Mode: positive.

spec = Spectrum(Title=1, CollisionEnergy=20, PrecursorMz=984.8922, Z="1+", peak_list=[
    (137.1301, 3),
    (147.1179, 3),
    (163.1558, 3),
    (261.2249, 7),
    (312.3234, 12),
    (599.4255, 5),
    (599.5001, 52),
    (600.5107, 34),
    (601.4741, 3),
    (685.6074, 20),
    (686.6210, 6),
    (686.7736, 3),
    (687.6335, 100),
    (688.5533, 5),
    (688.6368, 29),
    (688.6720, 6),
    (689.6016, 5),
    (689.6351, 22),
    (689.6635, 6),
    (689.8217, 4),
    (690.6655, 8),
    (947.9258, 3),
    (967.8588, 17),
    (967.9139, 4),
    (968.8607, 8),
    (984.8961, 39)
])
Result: The ion is C63H118NO6+. Class: Glycerolipids. Confidence 1.00. tR 10.6 min.
Assigned peaks: 599.5001: C39H67O4+ | 685.6074: C45H81O4+ | 687.6335: C45H83O4+ | 688.5533: C42H74NO6+ | 984.8961: C63H118NO6+ precursor

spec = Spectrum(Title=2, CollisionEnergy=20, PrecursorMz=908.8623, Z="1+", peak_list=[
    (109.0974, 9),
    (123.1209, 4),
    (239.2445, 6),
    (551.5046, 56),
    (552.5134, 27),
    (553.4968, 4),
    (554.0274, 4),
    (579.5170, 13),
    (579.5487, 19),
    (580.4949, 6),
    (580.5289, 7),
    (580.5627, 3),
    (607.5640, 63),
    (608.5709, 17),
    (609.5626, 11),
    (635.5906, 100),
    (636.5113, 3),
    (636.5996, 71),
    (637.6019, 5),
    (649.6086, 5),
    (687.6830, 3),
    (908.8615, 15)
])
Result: triacylglycerol; TG 54:0; C57H110O6; [M+NH4]+. tR 10.6 min.
Assigned peaks: 551.5046: C35H67O4+ | 580.5289: C36H70NO4+ | 607.5640: C39H75O4+ | 649.6086: C42H81O4+ | 908.8615: C57H114NO6+ precursor

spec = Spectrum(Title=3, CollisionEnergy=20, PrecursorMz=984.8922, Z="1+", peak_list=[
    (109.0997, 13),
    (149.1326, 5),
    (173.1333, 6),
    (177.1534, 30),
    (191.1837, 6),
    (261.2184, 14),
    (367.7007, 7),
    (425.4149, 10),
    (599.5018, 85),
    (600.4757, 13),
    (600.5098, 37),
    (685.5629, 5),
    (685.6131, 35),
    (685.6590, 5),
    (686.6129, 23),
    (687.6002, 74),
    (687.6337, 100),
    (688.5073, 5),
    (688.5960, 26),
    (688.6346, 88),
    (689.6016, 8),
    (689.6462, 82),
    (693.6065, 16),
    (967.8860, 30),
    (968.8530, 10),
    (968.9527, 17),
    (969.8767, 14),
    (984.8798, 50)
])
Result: The ion is C63H118NO6+. Class: Glycerolipids. Confidence 0.98. tR 10.6 min.
Assigned peaks: 149.1326: C11H17+ | 173.1333: C13H17+ | 425.4149: C31H53+ | 599.5018: C39H67O4+ | 685.6131: C45H81O4+ | 686.6129: C44H80NO4+ | 687.6337: C45H83O4+ | 689.6462: C45H85O4+ | 693.6065: C43H81O6+

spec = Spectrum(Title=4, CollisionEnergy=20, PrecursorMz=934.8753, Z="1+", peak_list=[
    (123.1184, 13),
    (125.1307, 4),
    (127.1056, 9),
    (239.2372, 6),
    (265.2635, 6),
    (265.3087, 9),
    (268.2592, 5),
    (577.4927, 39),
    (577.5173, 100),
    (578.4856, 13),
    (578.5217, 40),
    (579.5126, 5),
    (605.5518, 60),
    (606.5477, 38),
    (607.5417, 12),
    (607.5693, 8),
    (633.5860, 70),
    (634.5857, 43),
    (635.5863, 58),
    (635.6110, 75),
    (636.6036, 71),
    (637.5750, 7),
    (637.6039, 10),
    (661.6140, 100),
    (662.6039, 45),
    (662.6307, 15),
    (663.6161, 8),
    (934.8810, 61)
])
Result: The ion is C59H116NO6+. Class: Glycerolipids. Confidence 0.97. tR 10.6 min.
Assigned peaks: 239.2372: C16H31O+ | 577.5173: C37H69O4+ | 605.5518: C39H73O4+ | 606.5477: C38H72NO4+ | 607.5693: C39H75O4+ | 633.5860: C41H77O4+ | 637.5750: C40H77O5+ | 661.6140: C43H81O4+ | 662.6039: C42H80NO4+ | 934.8810: C59H116NO6+ precursor

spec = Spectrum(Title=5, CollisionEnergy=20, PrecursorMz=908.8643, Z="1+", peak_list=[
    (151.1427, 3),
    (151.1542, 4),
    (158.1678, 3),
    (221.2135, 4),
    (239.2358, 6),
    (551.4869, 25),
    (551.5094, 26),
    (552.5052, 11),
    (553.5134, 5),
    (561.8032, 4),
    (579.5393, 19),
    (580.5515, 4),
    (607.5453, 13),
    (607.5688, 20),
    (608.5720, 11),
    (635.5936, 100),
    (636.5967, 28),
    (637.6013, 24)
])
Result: The ion is C57H114NO6+. Class: Glycerolipids. Confidence 0.98. tR 10.6 min.
Assigned peaks: 239.2358: C16H31O+ | 579.5393: C37H71O4+ | 607.5688: C39H75O4+ | 635.5936: C41H79O4+

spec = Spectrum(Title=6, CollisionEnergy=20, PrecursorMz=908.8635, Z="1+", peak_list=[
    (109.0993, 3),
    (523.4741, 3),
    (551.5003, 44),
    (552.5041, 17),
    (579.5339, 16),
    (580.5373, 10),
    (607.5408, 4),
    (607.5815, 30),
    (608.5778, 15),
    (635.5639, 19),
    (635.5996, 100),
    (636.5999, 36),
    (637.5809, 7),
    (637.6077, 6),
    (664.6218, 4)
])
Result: triacylglycerol; TG 54:0; C57H110O6; [M+NH4]+. tR 10.6 min.
Assigned peaks: 551.5003: C35H67O4+ | 579.5339: C37H71O4+ | 635.5996: C41H79O4+ | 637.5809: C40H77O5+ | 637.6077: C41H81O4+ | 664.6218: C42H82NO4+

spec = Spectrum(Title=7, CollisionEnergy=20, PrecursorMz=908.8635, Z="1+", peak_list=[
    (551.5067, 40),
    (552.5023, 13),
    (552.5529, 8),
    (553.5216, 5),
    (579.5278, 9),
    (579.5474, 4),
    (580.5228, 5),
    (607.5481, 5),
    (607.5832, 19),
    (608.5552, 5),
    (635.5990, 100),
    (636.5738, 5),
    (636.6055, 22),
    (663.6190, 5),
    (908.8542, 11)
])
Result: Level 3: TG 54:0 | C57H110O6 | [M+NH4]+. tR 10.6 min.
Assigned peaks: 551.5067: C35H67O4+ | 552.5023: C34H66NO4+ | 553.5216: C35H69O4+ | 635.5990: C41H79O4+ | 908.8542: C57H114NO6+ precursor

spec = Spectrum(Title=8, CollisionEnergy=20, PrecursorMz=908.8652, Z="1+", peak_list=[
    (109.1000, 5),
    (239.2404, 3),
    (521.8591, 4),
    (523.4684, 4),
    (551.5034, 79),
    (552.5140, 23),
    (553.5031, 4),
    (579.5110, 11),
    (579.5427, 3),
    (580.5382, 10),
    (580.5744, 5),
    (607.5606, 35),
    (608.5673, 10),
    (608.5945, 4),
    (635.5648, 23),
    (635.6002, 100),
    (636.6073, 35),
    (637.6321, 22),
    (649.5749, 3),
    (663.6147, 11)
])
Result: The ion is C57H114NO6+. Class: Glycerolipids. Confidence 0.99. tR 10.6 min.
Assigned peaks: 109.1000: C8H13+ | 551.5034: C35H67O4+ | 635.6002: C41H79O4+

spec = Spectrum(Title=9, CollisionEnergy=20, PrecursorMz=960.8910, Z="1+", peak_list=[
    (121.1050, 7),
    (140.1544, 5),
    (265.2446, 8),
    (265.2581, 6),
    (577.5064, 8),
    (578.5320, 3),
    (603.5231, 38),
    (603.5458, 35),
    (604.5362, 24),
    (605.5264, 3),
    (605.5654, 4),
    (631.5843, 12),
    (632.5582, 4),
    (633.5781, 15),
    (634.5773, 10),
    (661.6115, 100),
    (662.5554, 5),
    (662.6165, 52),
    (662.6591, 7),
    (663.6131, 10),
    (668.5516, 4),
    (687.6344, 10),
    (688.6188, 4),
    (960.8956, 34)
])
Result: The ion is C61H118NO6+. Class: Glycerolipids. Confidence 1.00. tR 10.6 min.
Assigned peaks: 631.5843: C38H79O6+ | 633.5781: C41H77O4+ | 634.5773: C40H76NO4+ | 661.6115: C43H81O4+ | 687.6344: C45H83O4+ | 960.8956: C61H118NO6+ precursor

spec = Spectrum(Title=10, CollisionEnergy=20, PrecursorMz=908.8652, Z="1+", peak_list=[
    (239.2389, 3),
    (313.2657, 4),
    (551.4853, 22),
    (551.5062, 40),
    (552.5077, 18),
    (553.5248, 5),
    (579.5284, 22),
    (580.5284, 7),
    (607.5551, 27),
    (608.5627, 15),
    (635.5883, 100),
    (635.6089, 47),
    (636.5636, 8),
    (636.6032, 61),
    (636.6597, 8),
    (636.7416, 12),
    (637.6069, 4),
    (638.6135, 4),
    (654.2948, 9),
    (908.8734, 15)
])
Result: The ion is C57H114NO6+. Class: Glycerolipids. Confidence 0.98. tR 10.6 min.
Assigned peaks: 551.5062: C35H67O4+ | 580.5284: C36H70NO4+ | 608.5627: C38H74NO4+ | 638.6135: C40H80NO4+ | 908.8734: C57H114NO6+ precursor

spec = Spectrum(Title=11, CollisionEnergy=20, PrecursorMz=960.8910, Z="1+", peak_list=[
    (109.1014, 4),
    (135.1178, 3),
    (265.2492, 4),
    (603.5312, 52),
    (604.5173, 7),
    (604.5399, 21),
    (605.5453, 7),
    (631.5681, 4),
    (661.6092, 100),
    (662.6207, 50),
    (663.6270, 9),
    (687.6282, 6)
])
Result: triacylglycerol; TG 58:2; C61H114O6; [M+NH4]+. Sum composition; the individual chains are not resolved. tR 10.6 min.
Assigned peaks: 603.5312: C39H71O4+ | 631.5681: C41H75O4+ | 661.6092: C43H81O4+ | 687.6282: C45H83O4+

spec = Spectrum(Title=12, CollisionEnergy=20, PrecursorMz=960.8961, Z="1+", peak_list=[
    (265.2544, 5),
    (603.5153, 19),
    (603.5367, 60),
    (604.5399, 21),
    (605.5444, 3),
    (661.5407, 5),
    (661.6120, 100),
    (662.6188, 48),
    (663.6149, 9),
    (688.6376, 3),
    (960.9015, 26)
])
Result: Level 3: TG 58:2 | C61H114O6 | [M+NH4]+. Only the total of carbons and double bonds is known. tR 10.7 min.
Assigned peaks: 265.2544: C18H33O+ | 603.5367: C39H71O4+ | 661.6120: C43H81O4+ | 960.9015: C61H118NO6+ precursor

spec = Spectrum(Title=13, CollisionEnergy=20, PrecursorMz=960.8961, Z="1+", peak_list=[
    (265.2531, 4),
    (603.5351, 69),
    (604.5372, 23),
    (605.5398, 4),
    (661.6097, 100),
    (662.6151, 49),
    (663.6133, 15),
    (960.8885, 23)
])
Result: Lipid: TG 58:2 (C61H114O6, [M+NH4]+). tR 10.7 min.
Assigned peaks: 265.2531: C18H33O+ | 603.5351: C39H71O4+ | 661.6097: C43H81O4+ | 960.8885: C61H118NO6+ precursor

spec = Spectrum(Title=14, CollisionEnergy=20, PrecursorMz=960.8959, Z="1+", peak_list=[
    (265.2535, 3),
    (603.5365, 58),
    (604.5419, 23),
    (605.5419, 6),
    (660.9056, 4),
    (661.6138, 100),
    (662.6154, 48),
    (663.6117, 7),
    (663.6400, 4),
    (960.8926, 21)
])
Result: [M+NH4]+ of TG 58:2, C61H114O6 (rule-based lipid annotation). tR 10.7 min.
Assigned peaks: 603.5365: C39H71O4+ | 661.6138: C43H81O4+ | 960.8926: C61H118NO6+ precursor

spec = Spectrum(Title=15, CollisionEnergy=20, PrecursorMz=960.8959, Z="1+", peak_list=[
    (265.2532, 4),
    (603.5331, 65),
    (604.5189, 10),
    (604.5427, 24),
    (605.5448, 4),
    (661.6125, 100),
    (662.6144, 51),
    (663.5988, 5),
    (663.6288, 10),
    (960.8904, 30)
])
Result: triacylglycerol; TG 58:2; C61H114O6; [M+NH4]+. tR 10.7 min.
Assigned peaks: 265.2532: C18H33O+ | 603.5331: C39H71O4+ | 661.6125: C43H81O4+ | 663.6288: C43H83O4+ | 960.8904: C61H118NO6+ precursor

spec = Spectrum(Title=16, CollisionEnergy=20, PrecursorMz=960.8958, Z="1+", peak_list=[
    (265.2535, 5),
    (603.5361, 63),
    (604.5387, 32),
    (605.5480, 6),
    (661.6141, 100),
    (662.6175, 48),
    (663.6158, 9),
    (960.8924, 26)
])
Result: triacylglycerol; TG 58:2; C61H114O6; [M+NH4]+. Sum composition; the individual chains are not resolved. tR 10.7 min.
Assigned peaks: 265.2535: C18H33O+ | 603.5361: C39H71O4+ | 605.5480: C39H73O4+ | 661.6141: C43H81O4+ | 960.8924: C61H118NO6+ precursor

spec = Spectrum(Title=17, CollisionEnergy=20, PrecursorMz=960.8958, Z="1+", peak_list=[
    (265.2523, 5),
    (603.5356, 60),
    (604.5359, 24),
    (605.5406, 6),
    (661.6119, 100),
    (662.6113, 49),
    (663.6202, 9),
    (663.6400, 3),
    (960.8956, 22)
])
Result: The ion is C61H118NO6+. Class: Glycerolipids. Confidence 1.00. tR 10.7 min.
Assigned peaks: 265.2523: C18H33O+ | 603.5356: C39H71O4+ | 661.6119: C43H81O4+ | 662.6113: C42H80NO4+ | 960.8956: C61H118NO6+ precursor

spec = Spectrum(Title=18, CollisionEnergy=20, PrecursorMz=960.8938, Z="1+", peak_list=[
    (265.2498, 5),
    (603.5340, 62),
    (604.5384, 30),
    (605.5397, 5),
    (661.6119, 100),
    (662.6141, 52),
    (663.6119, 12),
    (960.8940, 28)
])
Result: Level 3: TG 58:2 | C61H114O6 | [M+NH4]+. Sum composition; the individual chains are not resolved. tR 10.7 min.
Assigned peaks: 603.5340: C39H71O4+ | 661.6119: C43H81O4+ | 960.8940: C61H118NO6+ precursor

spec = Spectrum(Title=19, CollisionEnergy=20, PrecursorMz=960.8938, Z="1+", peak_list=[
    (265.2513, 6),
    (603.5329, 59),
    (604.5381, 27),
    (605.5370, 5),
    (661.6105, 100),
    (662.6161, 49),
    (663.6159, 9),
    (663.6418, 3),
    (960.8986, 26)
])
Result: triacylglycerol; TG 58:2; C61H114O6; [M+NH4]+. Sum composition; the individual chains are not resolved. tR 10.7 min.
Assigned peaks: 265.2513: C18H33O+ | 603.5329: C39H71O4+ | 661.6105: C43H81O4+ | 960.8986: C61H118NO6+ precursor

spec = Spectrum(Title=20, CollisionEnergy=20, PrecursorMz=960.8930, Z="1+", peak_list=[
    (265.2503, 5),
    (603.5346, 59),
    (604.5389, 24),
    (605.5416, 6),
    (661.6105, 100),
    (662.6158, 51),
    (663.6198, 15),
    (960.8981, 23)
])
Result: Lipid: TG 58:2 (C61H114O6, [M+NH4]+). tR 10.7 min.
Assigned peaks: 603.5346: C39H71O4+ | 661.6105: C43H81O4+ | 960.8981: C61H118NO6+ precursor

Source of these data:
Listed for the study as a whole: Oryza sativa, blank sample, Lactuca sativa var. capitata, Allium cepa
Acquired on: Waters Xevo G2 Q-Tof
Run details: tissue: caryopsis; organism: Oryza glumipatula; strain: W1185
Title: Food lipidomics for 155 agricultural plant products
